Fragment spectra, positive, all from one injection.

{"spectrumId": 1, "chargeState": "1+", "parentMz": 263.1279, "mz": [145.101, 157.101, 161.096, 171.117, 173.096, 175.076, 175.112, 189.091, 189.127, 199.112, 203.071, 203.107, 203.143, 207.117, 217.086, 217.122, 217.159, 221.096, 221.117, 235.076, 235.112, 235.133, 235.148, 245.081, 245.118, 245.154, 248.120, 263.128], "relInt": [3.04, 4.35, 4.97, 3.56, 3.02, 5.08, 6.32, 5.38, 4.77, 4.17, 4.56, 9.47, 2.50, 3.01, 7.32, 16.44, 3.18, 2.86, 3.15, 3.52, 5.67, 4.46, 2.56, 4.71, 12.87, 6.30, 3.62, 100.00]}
The ion is C15H19O4+. (p = 1.00). Retention 8.0 min.
Peaks:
- m/z 145.101 C11H13+
- m/z 157.101 C12H13+
- m/z 161.096 C11H13O+
- m/z 171.117 C13H15+
- m/z 173.096 C12H13O+
- m/z 175.076 C11H11O2+
- m/z 175.112 C12H15O+
- m/z 189.091 C12H13O2+
- m/z 189.127 C13H17O+
- m/z 199.112 C14H15O+
- m/z 203.071 C12H11O3+
- m/z 203.107 C13H15O2+
- m/z 217.086 C13H13O3+
- m/z 217.122 C14H17O2+
- m/z 221.117 C13H17O3+
- m/z 235.133 C14H19O3+
- m/z 245.118 C15H17O3+
- m/z 263.128 C15H19O4+ (precursor)

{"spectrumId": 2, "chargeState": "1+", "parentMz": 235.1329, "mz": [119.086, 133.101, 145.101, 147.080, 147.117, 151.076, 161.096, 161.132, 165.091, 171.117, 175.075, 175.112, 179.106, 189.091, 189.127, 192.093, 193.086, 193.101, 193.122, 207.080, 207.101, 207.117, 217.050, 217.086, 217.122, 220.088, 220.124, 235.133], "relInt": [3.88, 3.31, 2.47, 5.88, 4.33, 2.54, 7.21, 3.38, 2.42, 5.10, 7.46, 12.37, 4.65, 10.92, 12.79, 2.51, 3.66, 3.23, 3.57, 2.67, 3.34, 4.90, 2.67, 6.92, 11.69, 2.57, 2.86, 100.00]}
The ion is C14H19O3+. (p = 1.00). Retention 8.1 min.
Peaks:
- m/z 119.086 C9H11+
- m/z 133.101 C10H13+
- m/z 145.101 C11H13+
- m/z 147.080 C10H11O+
- m/z 147.117 C11H15+
- m/z 151.076 C9H11O2+
- m/z 161.096 C11H13O+
- m/z 161.132 C12H17+
- m/z 165.091 C10H13O2+
- m/z 171.117 C13H15+
- m/z 175.075 C11H11O2+
- m/z 175.112 C12H15O+
- m/z 189.091 C12H13O2+
- m/z 189.127 C13H17O+
- m/z 193.086 C11H13O3+
- m/z 217.122 C14H17O2+
- m/z 235.133 C14H19O3+ (precursor)

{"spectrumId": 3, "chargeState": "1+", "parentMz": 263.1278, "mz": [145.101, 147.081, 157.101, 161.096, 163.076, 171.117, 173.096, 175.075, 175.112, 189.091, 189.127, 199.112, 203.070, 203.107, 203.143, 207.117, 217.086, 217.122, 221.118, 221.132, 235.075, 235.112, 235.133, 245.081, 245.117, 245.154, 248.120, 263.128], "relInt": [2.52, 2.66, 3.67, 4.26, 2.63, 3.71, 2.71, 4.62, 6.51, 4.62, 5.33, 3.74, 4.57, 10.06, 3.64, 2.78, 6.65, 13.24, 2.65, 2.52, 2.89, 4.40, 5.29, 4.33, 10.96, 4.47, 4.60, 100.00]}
The ion is C15H19O4+. (p = 1.00). Retention 8.2 min.
Peaks:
- m/z 145.101 C11H13+
- m/z 147.081 C10H11O+
- m/z 157.101 C12H13+
- m/z 161.096 C11H13O+
- m/z 163.076 C10H11O2+
- m/z 171.117 C13H15+
- m/z 173.096 C12H13O+
- m/z 175.075 C11H11O2+
- m/z 175.112 C12H15O+
- m/z 189.091 C12H13O2+
- m/z 189.127 C13H17O+
- m/z 199.112 C14H15O+
- m/z 203.070 C12H11O3+
- m/z 203.107 C13H15O2+
- m/z 217.086 C13H13O3+
- m/z 217.122 C14H17O2+
- m/z 221.118 C13H17O3+
- m/z 235.133 C14H19O3+
- m/z 245.117 C15H17O3+
- m/z 263.128 C15H19O4+ (precursor)

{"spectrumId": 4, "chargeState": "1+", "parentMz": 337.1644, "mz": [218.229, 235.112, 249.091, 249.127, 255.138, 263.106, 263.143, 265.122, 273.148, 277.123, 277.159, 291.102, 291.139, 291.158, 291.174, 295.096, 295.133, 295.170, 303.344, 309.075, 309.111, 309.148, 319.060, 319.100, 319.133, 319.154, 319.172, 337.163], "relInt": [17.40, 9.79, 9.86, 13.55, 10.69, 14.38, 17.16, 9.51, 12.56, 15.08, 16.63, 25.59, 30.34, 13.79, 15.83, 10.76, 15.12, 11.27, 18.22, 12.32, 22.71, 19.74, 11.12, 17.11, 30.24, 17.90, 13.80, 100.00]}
Not annotated. Retention 8.2 min.

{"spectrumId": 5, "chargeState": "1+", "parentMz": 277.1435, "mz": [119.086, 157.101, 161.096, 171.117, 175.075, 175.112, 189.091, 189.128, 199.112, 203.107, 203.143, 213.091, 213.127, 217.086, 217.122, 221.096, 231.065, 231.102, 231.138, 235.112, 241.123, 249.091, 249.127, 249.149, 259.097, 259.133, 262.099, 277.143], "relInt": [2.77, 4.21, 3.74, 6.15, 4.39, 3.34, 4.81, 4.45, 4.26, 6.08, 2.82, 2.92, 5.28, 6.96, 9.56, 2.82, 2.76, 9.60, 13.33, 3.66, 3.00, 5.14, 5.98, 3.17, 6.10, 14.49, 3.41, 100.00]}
The ion is C16H21O4+. (p = 0.99). Retention 8.3 min.
Peaks:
- m/z 119.086 C9H11+
- m/z 157.101 C12H13+
- m/z 161.096 C11H13O+
- m/z 171.117 C13H15+
- m/z 175.075 C11H11O2+
- m/z 175.112 C12H15O+
- m/z 189.091 C12H13O2+
- m/z 189.128 C13H17O+
- m/z 199.112 C14H15O+
- m/z 203.107 C13H15O2+
- m/z 203.143 C14H19O+
- m/z 213.127 C15H17O+
- m/z 217.086 C13H13O3+
- m/z 217.122 C14H17O2+
- m/z 231.102 C14H15O3+
- m/z 231.138 C15H19O2+
- m/z 241.123 C16H17O2+
- m/z 249.149 C15H21O3+
- m/z 259.133 C16H19O3+
- m/z 277.143 C16H21O4+ (precursor)

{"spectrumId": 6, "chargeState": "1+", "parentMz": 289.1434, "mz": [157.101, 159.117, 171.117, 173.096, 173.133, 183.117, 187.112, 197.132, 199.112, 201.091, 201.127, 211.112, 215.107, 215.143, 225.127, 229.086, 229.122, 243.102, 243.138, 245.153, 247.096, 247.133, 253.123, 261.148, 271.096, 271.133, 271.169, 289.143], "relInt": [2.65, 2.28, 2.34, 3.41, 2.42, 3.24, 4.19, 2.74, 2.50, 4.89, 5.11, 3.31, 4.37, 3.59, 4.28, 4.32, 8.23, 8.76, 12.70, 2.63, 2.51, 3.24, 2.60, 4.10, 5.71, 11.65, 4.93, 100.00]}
The ion is C17H21O4+. (p = 1.00). Retention 8.3 min.
Peaks:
- m/z 157.101 C12H13+
- m/z 159.117 C12H15+
- m/z 171.117 C13H15+
- m/z 173.096 C12H13O+
- m/z 173.133 C13H17+
- m/z 183.117 C14H15+
- m/z 187.112 C13H15O+
- m/z 197.132 C15H17+
- m/z 199.112 C14H15O+
- m/z 201.091 C13H13O2+
- m/z 211.112 C15H15O+
- m/z 215.107 C14H15O2+
- m/z 215.143 C15H19O+
- m/z 225.127 C16H17O+
- m/z 229.086 C14H13O3+
- m/z 243.138 C16H19O2+
- m/z 253.123 C17H17O2+
- m/z 289.143 C17H21O4+ (precursor)

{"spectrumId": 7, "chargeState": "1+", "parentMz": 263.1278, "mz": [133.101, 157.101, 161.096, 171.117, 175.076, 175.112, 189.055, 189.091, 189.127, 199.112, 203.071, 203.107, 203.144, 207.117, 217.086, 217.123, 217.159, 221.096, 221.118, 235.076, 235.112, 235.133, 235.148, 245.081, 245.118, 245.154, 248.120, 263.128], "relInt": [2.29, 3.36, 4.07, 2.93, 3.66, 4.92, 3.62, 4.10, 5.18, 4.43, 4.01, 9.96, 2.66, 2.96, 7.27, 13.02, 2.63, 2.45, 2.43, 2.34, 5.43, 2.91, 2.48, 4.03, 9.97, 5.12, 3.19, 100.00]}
The ion is C15H19O4+. (p = 1.00). Retention 8.3 min.
Peaks:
- m/z 133.101 C10H13+
- m/z 157.101 C12H13+
- m/z 161.096 C11H13O+
- m/z 171.117 C13H15+
- m/z 175.076 C11H11O2+
- m/z 175.112 C12H15O+
- m/z 189.055 C11H9O3+
- m/z 189.091 C12H13O2+
- m/z 189.127 C13H17O+
- m/z 199.112 C14H15O+
- m/z 203.071 C12H11O3+
- m/z 203.107 C13H15O2+
- m/z 217.086 C13H13O3+
- m/z 217.123 C14H17O2+
- m/z 221.118 C13H17O3+
- m/z 235.133 C14H19O3+
- m/z 245.118 C15H17O3+
- m/z 263.128 C15H19O4+ (precursor)

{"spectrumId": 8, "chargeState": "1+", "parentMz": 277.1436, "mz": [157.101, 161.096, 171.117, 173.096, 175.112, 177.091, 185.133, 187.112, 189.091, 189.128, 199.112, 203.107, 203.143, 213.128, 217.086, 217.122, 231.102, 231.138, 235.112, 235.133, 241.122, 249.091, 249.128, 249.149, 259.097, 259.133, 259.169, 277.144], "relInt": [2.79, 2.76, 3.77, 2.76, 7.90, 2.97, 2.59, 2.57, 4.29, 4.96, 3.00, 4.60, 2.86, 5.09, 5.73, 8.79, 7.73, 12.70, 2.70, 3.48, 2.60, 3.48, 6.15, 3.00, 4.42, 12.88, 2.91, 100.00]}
The ion is C16H21O4+. (p = 0.99). Retention 8.4 min.
Peaks:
- m/z 157.101 C12H13+
- m/z 161.096 C11H13O+
- m/z 171.117 C13H15+
- m/z 173.096 C12H13O+
- m/z 175.112 C12H15O+
- m/z 177.091 C11H13O2+
- m/z 185.133 C14H17+
- m/z 187.112 C13H15O+
- m/z 189.091 C12H13O2+
- m/z 189.128 C13H17O+
- m/z 199.112 C14H15O+
- m/z 203.107 C13H15O2+
- m/z 203.143 C14H19O+
- m/z 213.128 C15H17O+
- m/z 217.086 C13H13O3+
- m/z 217.122 C14H17O2+
- m/z 231.102 C14H15O3+
- m/z 231.138 C15H19O2+
- m/z 235.133 C14H19O3+
- m/z 241.122 C16H17O2+
- m/z 249.149 C15H21O3+
- m/z 259.133 C16H19O3+
- m/z 277.144 C16H21O4+ (precursor)

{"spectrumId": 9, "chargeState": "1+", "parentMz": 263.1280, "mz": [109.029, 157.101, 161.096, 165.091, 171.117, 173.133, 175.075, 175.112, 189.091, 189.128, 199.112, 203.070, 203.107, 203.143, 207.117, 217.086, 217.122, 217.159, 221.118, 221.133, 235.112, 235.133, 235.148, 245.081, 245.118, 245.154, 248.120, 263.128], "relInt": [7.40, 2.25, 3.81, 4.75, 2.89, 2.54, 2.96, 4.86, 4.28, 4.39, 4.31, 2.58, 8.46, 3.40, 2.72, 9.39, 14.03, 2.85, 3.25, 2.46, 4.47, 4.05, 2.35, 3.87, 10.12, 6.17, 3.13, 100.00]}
The ion is C15H19O4+. (p = 1.00). Retention 8.5 min.
Peaks:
- m/z 109.029 C6H5O2+
- m/z 157.101 C12H13+
- m/z 161.096 C11H13O+
- m/z 165.091 C10H13O2+
- m/z 171.117 C13H15+
- m/z 173.133 C13H17+
- m/z 175.075 C11H11O2+
- m/z 175.112 C12H15O+
- m/z 189.091 C12H13O2+
- m/z 189.128 C13H17O+
- m/z 199.112 C14H15O+
- m/z 203.070 C12H11O3+
- m/z 203.107 C13H15O2+
- m/z 217.086 C13H13O3+
- m/z 217.122 C14H17O2+
- m/z 221.118 C13H17O3+
- m/z 235.133 C14H19O3+
- m/z 245.118 C15H17O3+
- m/z 263.128 C15H19O4+ (precursor)

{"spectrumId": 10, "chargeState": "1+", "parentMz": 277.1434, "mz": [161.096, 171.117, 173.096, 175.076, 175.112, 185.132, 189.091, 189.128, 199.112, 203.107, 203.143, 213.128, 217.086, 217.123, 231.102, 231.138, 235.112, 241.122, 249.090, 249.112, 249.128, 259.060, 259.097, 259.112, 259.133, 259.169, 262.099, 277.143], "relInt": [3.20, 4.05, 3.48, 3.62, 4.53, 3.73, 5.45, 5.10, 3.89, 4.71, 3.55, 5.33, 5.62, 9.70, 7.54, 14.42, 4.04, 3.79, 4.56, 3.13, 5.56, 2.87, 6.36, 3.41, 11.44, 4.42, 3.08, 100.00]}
The ion is C16H21O4+. (p = 0.99). Retention 8.5 min.
Peaks:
- m/z 161.096 C11H13O+
- m/z 171.117 C13H15+
- m/z 173.096 C12H13O+
- m/z 175.076 C11H11O2+
- m/z 175.112 C12H15O+
- m/z 189.091 C12H13O2+
- m/z 189.128 C13H17O+
- m/z 199.112 C14H15O+
- m/z 203.107 C13H15O2+
- m/z 203.143 C14H19O+
- m/z 213.128 C15H17O+
- m/z 217.086 C13H13O3+
- m/z 217.123 C14H17O2+
- m/z 231.102 C14H15O3+
- m/z 231.138 C15H19O2+
- m/z 249.112 C14H17O4+
- m/z 259.133 C16H19O3+
- m/z 277.143 C16H21O4+ (precursor)

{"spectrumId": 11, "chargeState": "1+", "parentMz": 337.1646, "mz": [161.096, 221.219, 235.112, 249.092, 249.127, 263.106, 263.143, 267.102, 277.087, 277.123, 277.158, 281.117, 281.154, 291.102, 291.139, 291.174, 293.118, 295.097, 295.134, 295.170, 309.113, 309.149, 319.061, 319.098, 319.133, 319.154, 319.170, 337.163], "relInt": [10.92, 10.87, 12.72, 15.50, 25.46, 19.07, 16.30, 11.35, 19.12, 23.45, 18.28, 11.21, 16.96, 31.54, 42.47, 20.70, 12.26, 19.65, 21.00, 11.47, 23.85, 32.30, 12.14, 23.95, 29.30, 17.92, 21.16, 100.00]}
No annotation. Retention 8.6 min.

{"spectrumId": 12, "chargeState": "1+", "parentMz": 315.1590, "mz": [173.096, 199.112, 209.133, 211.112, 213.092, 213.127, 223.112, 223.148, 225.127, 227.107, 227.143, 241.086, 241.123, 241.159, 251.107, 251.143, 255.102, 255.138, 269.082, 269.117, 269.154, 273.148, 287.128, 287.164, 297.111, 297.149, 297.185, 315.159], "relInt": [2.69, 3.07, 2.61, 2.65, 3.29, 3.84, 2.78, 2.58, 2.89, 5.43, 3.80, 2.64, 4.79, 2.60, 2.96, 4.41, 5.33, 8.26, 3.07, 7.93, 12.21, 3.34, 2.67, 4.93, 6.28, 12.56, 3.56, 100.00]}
The ion is C19H23O4+. (p = 1.00). Retention 8.6 min.
Peaks:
- m/z 173.096 C12H13O+
- m/z 199.112 C14H15O+
- m/z 209.133 C16H17+
- m/z 211.112 C15H15O+
- m/z 213.092 C14H13O2+
- m/z 223.112 C16H15O+
- m/z 223.148 C17H19+
- m/z 225.127 C16H17O+
- m/z 227.107 C15H15O2+
- m/z 227.143 C16H19O+
- m/z 241.086 C15H13O3+
- m/z 241.123 C16H17O2+
- m/z 251.107 C17H15O2+
- m/z 251.143 C18H19O+
- m/z 269.154 C18H21O2+
- m/z 297.149 C19H21O3+
- m/z 315.159 C19H23O4+ (precursor)

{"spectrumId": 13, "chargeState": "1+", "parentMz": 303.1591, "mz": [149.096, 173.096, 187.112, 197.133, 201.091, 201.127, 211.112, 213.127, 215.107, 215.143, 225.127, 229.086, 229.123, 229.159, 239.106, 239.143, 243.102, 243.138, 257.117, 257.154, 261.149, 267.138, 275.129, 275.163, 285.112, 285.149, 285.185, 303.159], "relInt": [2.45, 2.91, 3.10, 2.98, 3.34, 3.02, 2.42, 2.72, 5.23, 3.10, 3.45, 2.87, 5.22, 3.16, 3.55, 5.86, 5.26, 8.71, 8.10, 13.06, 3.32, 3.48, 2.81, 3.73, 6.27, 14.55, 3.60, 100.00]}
The ion is C18H23O4+. (p = 1.00). Retention 8.6 min.
Peaks:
- m/z 149.096 C10H13O+
- m/z 173.096 C12H13O+
- m/z 187.112 C13H15O+
- m/z 197.133 C15H17+
- m/z 201.091 C13H13O2+
- m/z 201.127 C14H17O+
- m/z 211.112 C15H15O+
- m/z 213.127 C15H17O+
- m/z 215.107 C14H15O2+
- m/z 215.143 C15H19O+
- m/z 229.086 C14H13O3+
- m/z 229.123 C15H17O2+
- m/z 239.143 C17H19O+
- m/z 243.102 C15H15O3+
- m/z 243.138 C16H19O2+
- m/z 261.149 C16H21O3+
- m/z 267.138 C18H19O2+
- m/z 275.129 C16H19O4+
- m/z 285.149 C18H21O3+
- m/z 303.159 C18H23O4+ (precursor)

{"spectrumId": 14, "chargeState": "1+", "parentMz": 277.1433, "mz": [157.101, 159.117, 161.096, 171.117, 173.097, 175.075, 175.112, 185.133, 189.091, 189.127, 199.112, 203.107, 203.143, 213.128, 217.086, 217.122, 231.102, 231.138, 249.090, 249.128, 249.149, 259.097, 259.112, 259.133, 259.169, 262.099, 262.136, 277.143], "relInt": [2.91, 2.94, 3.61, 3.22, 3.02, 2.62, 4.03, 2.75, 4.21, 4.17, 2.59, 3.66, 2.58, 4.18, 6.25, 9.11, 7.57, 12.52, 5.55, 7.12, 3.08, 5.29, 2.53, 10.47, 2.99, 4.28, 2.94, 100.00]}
The ion is C16H21O4+. (p = 0.98). Retention 8.7 min.
Peaks:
- m/z 157.101 C12H13+
- m/z 159.117 C12H15+
- m/z 161.096 C11H13O+
- m/z 171.117 C13H15+
- m/z 173.097 C12H13O+
- m/z 175.075 C11H11O2+
- m/z 175.112 C12H15O+
- m/z 185.133 C14H17+
- m/z 189.091 C12H13O2+
- m/z 189.127 C13H17O+
- m/z 199.112 C14H15O+
- m/z 203.143 C14H19O+
- m/z 213.128 C15H17O+
- m/z 217.122 C14H17O2+
- m/z 231.102 C14H15O3+
- m/z 231.138 C15H19O2+
- m/z 259.133 C16H19O3+
- m/z 277.143 C16H21O4+ (precursor)

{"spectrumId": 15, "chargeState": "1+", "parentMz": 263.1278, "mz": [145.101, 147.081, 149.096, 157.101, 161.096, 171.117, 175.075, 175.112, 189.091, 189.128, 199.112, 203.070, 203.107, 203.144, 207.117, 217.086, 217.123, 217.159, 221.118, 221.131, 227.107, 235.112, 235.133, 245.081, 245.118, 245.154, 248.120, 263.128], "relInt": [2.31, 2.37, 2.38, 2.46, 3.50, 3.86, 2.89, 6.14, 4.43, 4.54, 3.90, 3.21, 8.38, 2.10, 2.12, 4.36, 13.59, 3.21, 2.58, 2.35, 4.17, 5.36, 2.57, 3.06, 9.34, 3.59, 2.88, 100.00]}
The ion is C15H19O4+. (p = 1.00). Retention 8.7 min.
Peaks:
- m/z 145.101 C11H13+
- m/z 147.081 C10H11O+
- m/z 149.096 C10H13O+
- m/z 157.101 C12H13+
- m/z 161.096 C11H13O+
- m/z 171.117 C13H15+
- m/z 175.075 C11H11O2+
- m/z 175.112 C12H15O+
- m/z 189.091 C12H13O2+
- m/z 189.128 C13H17O+
- m/z 199.112 C14H15O+
- m/z 203.070 C12H11O3+
- m/z 203.107 C13H15O2+
- m/z 217.086 C13H13O3+
- m/z 217.123 C14H17O2+
- m/z 221.118 C13H17O3+
- m/z 227.107 C15H15O2+
- m/z 235.133 C14H19O3+
- m/z 245.118 C15H17O3+
- m/z 263.128 C15H19O4+ (precursor)

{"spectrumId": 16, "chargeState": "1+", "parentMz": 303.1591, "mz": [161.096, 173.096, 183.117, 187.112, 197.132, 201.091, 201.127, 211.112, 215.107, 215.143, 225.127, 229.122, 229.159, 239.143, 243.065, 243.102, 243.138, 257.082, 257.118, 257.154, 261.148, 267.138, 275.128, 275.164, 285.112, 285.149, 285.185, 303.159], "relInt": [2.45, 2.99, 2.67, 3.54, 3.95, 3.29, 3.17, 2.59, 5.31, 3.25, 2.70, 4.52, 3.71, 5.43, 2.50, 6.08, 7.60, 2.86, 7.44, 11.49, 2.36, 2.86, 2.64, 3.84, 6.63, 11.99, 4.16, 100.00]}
The ion is C18H23O4+. (p = 0.98). Retention 8.9 min.
Peaks:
- m/z 161.096 C11H13O+
- m/z 173.096 C12H13O+
- m/z 183.117 C14H15+
- m/z 187.112 C13H15O+
- m/z 197.132 C15H17+
- m/z 201.091 C13H13O2+
- m/z 201.127 C14H17O+
- m/z 211.112 C15H15O+
- m/z 215.107 C14H15O2+
- m/z 229.159 C16H21O+
- m/z 239.143 C17H19O+
- m/z 243.102 C15H15O3+
- m/z 243.138 C16H19O2+
- m/z 257.118 C16H17O3+
- m/z 257.154 C17H21O2+
- m/z 275.128 C16H19O4+
- m/z 285.149 C18H21O3+
- m/z 303.159 C18H23O4+ (precursor)

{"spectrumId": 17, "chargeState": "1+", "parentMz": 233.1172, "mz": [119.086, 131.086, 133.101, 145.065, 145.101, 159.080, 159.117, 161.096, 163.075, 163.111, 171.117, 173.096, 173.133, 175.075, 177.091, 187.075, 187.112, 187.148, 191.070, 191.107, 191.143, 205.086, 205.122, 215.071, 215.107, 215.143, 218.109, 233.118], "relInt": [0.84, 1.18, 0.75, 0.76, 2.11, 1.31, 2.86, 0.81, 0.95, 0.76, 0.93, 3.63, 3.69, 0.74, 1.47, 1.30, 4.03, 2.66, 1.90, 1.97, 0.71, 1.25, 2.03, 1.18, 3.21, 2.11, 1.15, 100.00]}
The ion is C14H17O3+. (p = 1.00). Retention 9.0 min.
Possible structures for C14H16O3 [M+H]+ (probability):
- 20% fraxinellone, CC1=C2C(=O)OC(c3ccoc3)C2(C)CCC1
- 80% other
Peaks:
- m/z 119.086 C9H11+
- m/z 131.086 C10H11+
- m/z 133.101 C10H13+
- m/z 145.065 C10H9O+
- m/z 145.101 C11H13+
- m/z 159.080 C11H11O+
- m/z 159.117 C12H15+
- m/z 161.096 C11H13O+
- m/z 163.075 C10H11O2+
- m/z 171.117 C13H15+
- m/z 173.096 C12H13O+
- m/z 175.075 C11H11O2+
- m/z 177.091 C11H13O2+
- m/z 187.075 C12H11O2+
- m/z 187.112 C13H15O+
- m/z 191.070 C11H11O3+
- m/z 191.107 C12H15O2+
- m/z 205.086 C12H13O3+
- m/z 205.122 C13H17O2+
- m/z 215.107 C14H15O2+
- m/z 233.118 C14H17O3+ (precursor)

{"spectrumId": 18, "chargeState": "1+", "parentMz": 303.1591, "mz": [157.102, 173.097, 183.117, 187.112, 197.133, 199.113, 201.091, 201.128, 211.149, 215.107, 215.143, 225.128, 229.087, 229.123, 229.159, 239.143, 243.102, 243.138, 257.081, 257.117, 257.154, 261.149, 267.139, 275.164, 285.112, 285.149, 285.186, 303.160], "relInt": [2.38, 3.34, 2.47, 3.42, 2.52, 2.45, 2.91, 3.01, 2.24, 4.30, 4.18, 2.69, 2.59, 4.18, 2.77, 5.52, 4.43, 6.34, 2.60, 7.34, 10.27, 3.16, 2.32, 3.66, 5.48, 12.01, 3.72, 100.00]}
The ion is C18H23O4+. (p = 1.00). Retention 9.0 min.
Peaks:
- m/z 157.102 C12H13+
- m/z 173.097 C12H13O+
- m/z 183.117 C14H15+
- m/z 187.112 C13H15O+
- m/z 197.133 C15H17+
- m/z 199.113 C14H15O+
- m/z 201.091 C13H13O2+
- m/z 201.128 C14H17O+
- m/z 211.149 C16H19+
- m/z 215.107 C14H15O2+
- m/z 215.143 C15H19O+
- m/z 225.128 C16H17O+
- m/z 229.087 C14H13O3+
- m/z 229.123 C15H17O2+
- m/z 229.159 C16H21O+
- m/z 239.143 C17H19O+
- m/z 243.102 C15H15O3+
- m/z 243.138 C16H19O2+
- m/z 257.117 C16H17O3+
- m/z 261.149 C16H21O3+
- m/z 267.139 C18H19O2+
- m/z 285.149 C18H21O3+
- m/z 303.160 C18H23O4+ (precursor)

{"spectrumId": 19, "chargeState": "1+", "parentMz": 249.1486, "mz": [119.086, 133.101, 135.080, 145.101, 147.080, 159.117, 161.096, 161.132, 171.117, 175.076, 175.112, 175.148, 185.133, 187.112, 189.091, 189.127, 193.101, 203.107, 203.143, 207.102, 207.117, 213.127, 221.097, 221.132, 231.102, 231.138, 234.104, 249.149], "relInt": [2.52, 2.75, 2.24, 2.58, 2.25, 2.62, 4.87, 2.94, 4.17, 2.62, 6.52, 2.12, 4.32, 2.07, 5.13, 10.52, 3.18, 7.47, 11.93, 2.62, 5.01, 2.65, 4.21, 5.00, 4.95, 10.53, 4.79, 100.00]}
Ion C15H21O3+, likely [M+H]+ of C15H20O3; structure open. (p = 0.83). Retention 9.0 min.
Peaks:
- m/z 119.086 C9H11+
- m/z 133.101 C10H13+
- m/z 135.080 C9H11O+
- m/z 145.101 C11H13+
- m/z 147.080 C10H11O+
- m/z 159.117 C12H15+
- m/z 161.096 C11H13O+
- m/z 161.132 C12H17+
- m/z 171.117 C13H15+
- m/z 175.076 C11H11O2+
- m/z 175.112 C12H15O+
- m/z 175.148 C13H19+
- m/z 185.133 C14H17+
- m/z 187.112 C13H15O+
- m/z 189.091 C12H13O2+
- m/z 189.127 C13H17O+
- m/z 203.107 C13H15O2+
- m/z 203.143 C14H19O+
- m/z 207.102 C12H15O3+
- m/z 231.138 C15H19O2+
- m/z 249.149 C15H21O3+ (precursor)

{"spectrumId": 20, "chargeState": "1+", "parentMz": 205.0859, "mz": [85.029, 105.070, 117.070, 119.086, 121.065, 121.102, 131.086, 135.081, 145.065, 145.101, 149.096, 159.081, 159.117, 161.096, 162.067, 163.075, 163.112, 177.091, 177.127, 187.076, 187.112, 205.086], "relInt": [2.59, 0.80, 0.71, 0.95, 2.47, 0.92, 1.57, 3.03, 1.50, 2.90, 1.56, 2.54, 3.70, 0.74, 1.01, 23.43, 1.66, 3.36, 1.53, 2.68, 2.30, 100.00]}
The ion is C12H13O3+. (p = 1.00). Retention 9.3 min.
Peaks:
- m/z 85.029 C4H5O2+
- m/z 119.086 C9H11+
- m/z 121.065 C8H9O+
- m/z 131.086 C10H11+
- m/z 135.081 C9H11O+
- m/z 145.065 C10H9O+
- m/z 149.096 C10H13O+
- m/z 159.081 C11H11O+
- m/z 163.075 C10H11O2+
- m/z 177.091 C11H13O2+
- m/z 187.076 C12H11O2+
- m/z 205.086 C12H13O3+ (precursor)

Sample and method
Acquired on: Orbitrap QExactive HF
Preparation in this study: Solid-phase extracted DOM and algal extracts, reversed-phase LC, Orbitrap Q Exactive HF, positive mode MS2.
Run type: standard
Material: Suwannee River NOM reference standard
Project: DOM Interlab-LCMS 2021 - lab15
Keywords: DOM, Interlab Study
